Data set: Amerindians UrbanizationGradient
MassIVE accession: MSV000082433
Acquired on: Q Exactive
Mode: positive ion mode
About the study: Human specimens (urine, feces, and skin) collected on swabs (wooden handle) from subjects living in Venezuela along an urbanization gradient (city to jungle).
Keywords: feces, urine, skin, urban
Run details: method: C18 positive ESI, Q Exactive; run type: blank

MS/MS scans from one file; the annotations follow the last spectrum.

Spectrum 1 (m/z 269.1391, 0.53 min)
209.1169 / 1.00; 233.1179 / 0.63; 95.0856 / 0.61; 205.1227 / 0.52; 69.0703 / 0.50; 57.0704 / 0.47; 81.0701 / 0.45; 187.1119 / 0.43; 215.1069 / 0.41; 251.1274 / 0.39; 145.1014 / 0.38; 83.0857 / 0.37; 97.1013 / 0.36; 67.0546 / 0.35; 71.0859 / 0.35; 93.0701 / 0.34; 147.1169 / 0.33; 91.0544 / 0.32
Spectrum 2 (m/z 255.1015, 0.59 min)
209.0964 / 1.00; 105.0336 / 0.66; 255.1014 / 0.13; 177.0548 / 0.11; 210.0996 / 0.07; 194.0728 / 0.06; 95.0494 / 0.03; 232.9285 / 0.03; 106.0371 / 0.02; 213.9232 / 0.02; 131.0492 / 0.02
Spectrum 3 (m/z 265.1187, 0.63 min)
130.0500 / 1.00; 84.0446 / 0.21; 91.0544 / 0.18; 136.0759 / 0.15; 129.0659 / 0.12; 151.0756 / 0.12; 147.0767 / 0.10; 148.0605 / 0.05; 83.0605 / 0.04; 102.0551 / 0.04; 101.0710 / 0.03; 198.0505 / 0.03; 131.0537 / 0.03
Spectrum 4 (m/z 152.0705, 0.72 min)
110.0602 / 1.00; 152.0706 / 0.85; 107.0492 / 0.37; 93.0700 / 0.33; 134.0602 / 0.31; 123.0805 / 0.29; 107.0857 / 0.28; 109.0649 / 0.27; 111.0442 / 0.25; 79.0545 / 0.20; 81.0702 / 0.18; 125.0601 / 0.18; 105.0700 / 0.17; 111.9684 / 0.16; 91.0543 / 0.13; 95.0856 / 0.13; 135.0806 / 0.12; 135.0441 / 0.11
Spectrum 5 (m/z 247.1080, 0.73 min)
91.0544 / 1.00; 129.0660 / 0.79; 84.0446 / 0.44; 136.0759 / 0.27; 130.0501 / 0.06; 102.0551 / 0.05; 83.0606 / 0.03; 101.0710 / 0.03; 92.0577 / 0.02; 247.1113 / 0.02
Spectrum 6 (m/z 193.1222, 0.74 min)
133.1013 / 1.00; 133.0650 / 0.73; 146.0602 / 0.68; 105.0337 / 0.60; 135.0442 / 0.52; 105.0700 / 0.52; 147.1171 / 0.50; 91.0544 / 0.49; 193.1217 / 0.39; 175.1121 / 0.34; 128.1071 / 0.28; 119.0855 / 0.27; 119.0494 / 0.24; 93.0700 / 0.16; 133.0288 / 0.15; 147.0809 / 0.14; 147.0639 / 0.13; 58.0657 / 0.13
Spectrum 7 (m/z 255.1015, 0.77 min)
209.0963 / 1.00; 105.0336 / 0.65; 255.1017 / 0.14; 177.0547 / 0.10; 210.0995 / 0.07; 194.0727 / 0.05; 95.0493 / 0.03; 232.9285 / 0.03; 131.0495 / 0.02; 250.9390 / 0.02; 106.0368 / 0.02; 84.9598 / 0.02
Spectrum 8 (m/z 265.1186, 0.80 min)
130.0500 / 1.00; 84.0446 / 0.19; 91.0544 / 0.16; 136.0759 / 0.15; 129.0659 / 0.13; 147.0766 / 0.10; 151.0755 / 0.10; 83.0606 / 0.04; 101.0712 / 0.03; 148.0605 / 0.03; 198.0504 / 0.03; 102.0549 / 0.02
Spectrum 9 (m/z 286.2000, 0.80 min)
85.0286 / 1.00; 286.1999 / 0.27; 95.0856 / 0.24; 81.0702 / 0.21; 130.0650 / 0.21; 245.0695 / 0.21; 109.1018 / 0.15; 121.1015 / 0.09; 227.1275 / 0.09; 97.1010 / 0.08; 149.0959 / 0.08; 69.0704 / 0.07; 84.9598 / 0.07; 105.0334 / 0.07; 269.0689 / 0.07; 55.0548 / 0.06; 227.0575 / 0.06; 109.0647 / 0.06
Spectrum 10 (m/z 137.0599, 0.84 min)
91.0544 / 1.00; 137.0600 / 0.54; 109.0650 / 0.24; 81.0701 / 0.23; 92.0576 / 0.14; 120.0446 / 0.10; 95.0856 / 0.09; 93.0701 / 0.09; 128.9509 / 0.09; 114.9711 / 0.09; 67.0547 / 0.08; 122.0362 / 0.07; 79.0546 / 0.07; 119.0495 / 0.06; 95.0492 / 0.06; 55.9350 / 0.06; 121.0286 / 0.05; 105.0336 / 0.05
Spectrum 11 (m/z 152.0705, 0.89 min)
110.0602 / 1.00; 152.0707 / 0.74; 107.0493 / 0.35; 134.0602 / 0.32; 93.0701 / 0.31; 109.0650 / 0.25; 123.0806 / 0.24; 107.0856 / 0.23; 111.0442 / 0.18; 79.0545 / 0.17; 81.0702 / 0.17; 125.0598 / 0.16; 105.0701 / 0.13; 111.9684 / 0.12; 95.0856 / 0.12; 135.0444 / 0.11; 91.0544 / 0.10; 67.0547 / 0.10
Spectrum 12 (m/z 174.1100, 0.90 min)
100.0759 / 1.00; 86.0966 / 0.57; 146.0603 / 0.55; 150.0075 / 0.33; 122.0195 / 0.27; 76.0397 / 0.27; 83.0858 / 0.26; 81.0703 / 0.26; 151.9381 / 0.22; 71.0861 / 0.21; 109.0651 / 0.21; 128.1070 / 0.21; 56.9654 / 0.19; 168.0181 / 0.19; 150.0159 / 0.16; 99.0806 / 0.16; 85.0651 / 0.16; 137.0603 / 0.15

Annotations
1 (269.1391): Composition C14H21O5+; not identified further.
Peak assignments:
  57.0704: C4H9+
  67.0546: C5H7+
  69.0703: C5H9+
  71.0859: C5H11+
  81.0701: C6H9+
  83.0857: C6H11+
  91.0544: C7H7+
  93.0701: C7H9+
  95.0856: C7H11+
  97.1013: C7H13+
  145.1014: C11H13+
  147.1169: C11H15+
  187.1119: C13H15O+ (CH6O4 lost)
  205.1227: C13H17O2+ (CH2O2 + H2O lost)
  209.1169: C12H17O3+ (C2H4O2 lost)
  215.1069: C14H15O2+ (3 H2O lost)
  233.1179: C14H17O3+ (2 H2O lost)
  251.1274: C14H19O4+ (H2O lost)
2 (255.1015): [M+H]+, C16H14O3, CC(C(=O)O)c1cccc(C(=O)c2ccccc2)c1, Ketoprofen [level 2].
Peak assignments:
  105.0336: C7H5O+ benzoyl
  131.0492: C9H7O+
  177.0548: C10H9O3+ (*C(=O)c1cccc(C(C)C(=O)O)c1)
  209.0964: C15H13O+ (CH2O2 lost)
  255.1014: C16H15O3+ (precursor)
3 (265.1187): [M+H]+, C13H16N2O4, NC(=O)CCC(NC(=O)Cc1ccccc1)C(=O)O, Phenylacetylglutamine [level 2].
Peak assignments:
  83.0605: C4H7N2+
  84.0446: C4H6NO+
  91.0544: C7H7+ benzyl/tropylium
  101.0710: C4H9N2O+
  102.0551: C4H8NO2+
  129.0659: C5H9N2O2+
  130.0500: C5H8NO3+ (*C(CCC(N)=O)C(=O)O)
  136.0759: C8H10NO+ (*NC(=O)Cc1ccccc1)
  147.0767: C5H11N2O3+ (*NC(CCC(N)=O)C(=O)O)
4 (152.0705): Composition C8H10NO2+; not identified further.
Peak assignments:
  79.0545: C6H7+ (C2H3NO2 lost)
  81.0702: C6H9+ (C2HNO2 lost)
  91.0543: C7H7+ (CH3NO2 lost)
  93.0700: C7H9+ (CHNO2 lost)
  107.0492: C7H7O+ (CH3NO lost)
  109.0649: C7H9O+ (HNCO lost)
  110.0602: C6H8NO+ (C2H2O lost)
  111.0442: C6H7O2+ (C2H3N lost)
  125.0601: C7H9O2+ (HCN lost)
  134.0602: C8H8NO+ (H2O lost)
  135.0441: C8H7O2+ (NH3 lost)
  152.0706: C8H10NO2+ (precursor)
5 (247.1080): Level 2: Antineoplaston A10 | C13H14N2O3 | [M+H]+ | O=C1CCC(NC(=O)Cc2ccccc2)C(=O)N1.
Peak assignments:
  83.0606: C4H7N2+
  84.0446: C4H6NO+
  91.0544: C7H7+ benzyl/tropylium
  101.0710: C4H9N2O+
  129.0660: C5H9N2O2+ (*NC1CCC(=O)NC1=O)
  136.0759: C8H10NO+ (*NC(=O)Cc1ccccc1)
6 (193.1222): Composition C12H17O2+; not identified further. Confidence 1.00.
Ranked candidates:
  Jasmonic acid, CCC=CCC1C(=O)CCC1CC(=O)O as [M+H-H2O]+, p=0.27
  CC1(C)C2CC=C(C=CC(=O)O)C1C2 as [M+H]+, p=0.08
  none of these, p=0.65
Peak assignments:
  91.0544: C7H7+
  93.0700: C7H9+
  105.0337: C7H5O+ (C5H12O lost)
  105.0700: C8H9+ (C4H8O2 lost)
  119.0494: C8H7O+ (C4H10O lost)
  119.0855: C9H11+ (C3H6O2 lost)
  133.0650: C9H9O+ (C3H8O lost)
  133.1013: C10H13+ (C2H4O2 lost)
  135.0442: C8H7O2+ (C4H10 lost)
  147.0809: C10H11O+ (C2H6O lost)
  147.1171: C11H15+ (CH2O2 lost)
  175.1121: C12H15O+ (H2O lost)
  193.1217: C12H17O2+ (precursor)
7 (255.1015): [M+H]+, C16H14O3, CC(C(=O)O)c1cccc(C(=O)c2ccccc2)c1, Ketoprofen [level 2].
Peak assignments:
  95.0493: C6H7O+
  105.0336: C7H5O+ benzoyl
  131.0495: C9H7O+
  177.0547: C10H9O3+ (*C(=O)c1cccc(C(C)C(=O)O)c1)
  209.0963: C15H13O+ (CH2O2 lost)
  255.1017: C16H15O3+ (precursor)
8 (265.1186): [M+H]+, C13H16N2O4, NC(=O)CCC(NC(=O)Cc1ccccc1)C(=O)O, Phenylacetylglutamine [level 2].
Peak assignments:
  83.0606: C4H7N2+
  84.0446: C4H6NO+
  91.0544: C7H7+ benzyl/tropylium
  101.0712: C4H9N2O+
  102.0549: C4H8NO2+
  129.0659: C5H9N2O2+
  130.0500: C5H8NO3+ (*C(CCC(N)=O)C(=O)O)
  136.0759: C8H10NO+ (*NC(=O)Cc1ccccc1)
  147.0766: C5H11N2O3+ (*NC(CCC(N)=O)C(=O)O)
9 (286.2000): Composition C15H28NO4+; not identified further.
Peak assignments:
  55.0548: C4H7+
  69.0704: C5H9+
  81.0702: C6H9+
  85.0286: C4H5O2+
  95.0856: C7H11+
  97.1010: C7H13+
  105.0334: C7H5O+
  109.0647: C7H9O+
  109.1018: C8H13+
  121.1015: C9H13+
  130.0650: C9H8N+
  149.0959: C10H13O+
  227.1275: C12H19O4+ (C3H9N lost)
  286.1999: C15H28NO4+ (precursor)
10 (137.0599): Composition C8H9O2+; not identified further. Confidence 1.00.
Peak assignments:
  67.0547: C5H7+ (C3H2O2 lost)
  79.0546: C6H7+ (C2H2O2 lost)
  81.0701: C6H9+ (C2O2 lost)
  91.0544: C7H7+ (CH2O2 lost)
  93.0701: C7H9+ (CO2 lost)
  95.0492: C6H7O+ (C2H2O lost)
  105.0336: C7H5O+ (CH4O lost)
  109.0650: C7H9O+ (CO lost)
  119.0495: C8H7O+ (H2O lost)
  121.0286: C7H5O2+ (CH4 lost)
  137.0600: C8H9O2+ (precursor)
11 (152.0705): Composition C8H10NO2+; not identified further.
Peak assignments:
  67.0547: C5H7+ (C3H3NO2 lost)
  79.0545: C6H7+ (C2H3NO2 lost)
  81.0702: C6H9+ (C2HNO2 lost)
  91.0544: C7H7+ (CH3NO2 lost)
  93.0701: C7H9+ (CHNO2 lost)
  107.0493: C7H7O+ (CH3NO lost)
  109.0650: C7H9O+ (HNCO lost)
  110.0602: C6H8NO+ (C2H2O lost)
  111.0442: C6H7O2+ (C2H3N lost)
  125.0598: C7H9O2+ (HCN lost)
  134.0602: C8H8NO+ (H2O lost)
  135.0444: C8H7O2+ (NH3 lost)
  152.0707: C8H10NO2+ (precursor)
12 (174.1100): Composition C6H17NNaO3+; not identified further. This ion alone may not settle the call. Confidence 0.93.
Peak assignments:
  71.0861: C5H11+
  76.0397: C2H6NO2+ (C4H11NaO lost)
  81.0703: C6H9+ (H8NNaO3 lost)
  83.0858: C6H11+ (H6NNaO3 lost)
  85.0651: C5H9O+ (CH8NNaO2 lost)
  86.0966: C5H12N+ (CH5NaO3 lost)
  99.0806: C6H11O+ (H6NNaO2 lost)
  100.0759: C5H10NO+ (CH7NaO2 lost)
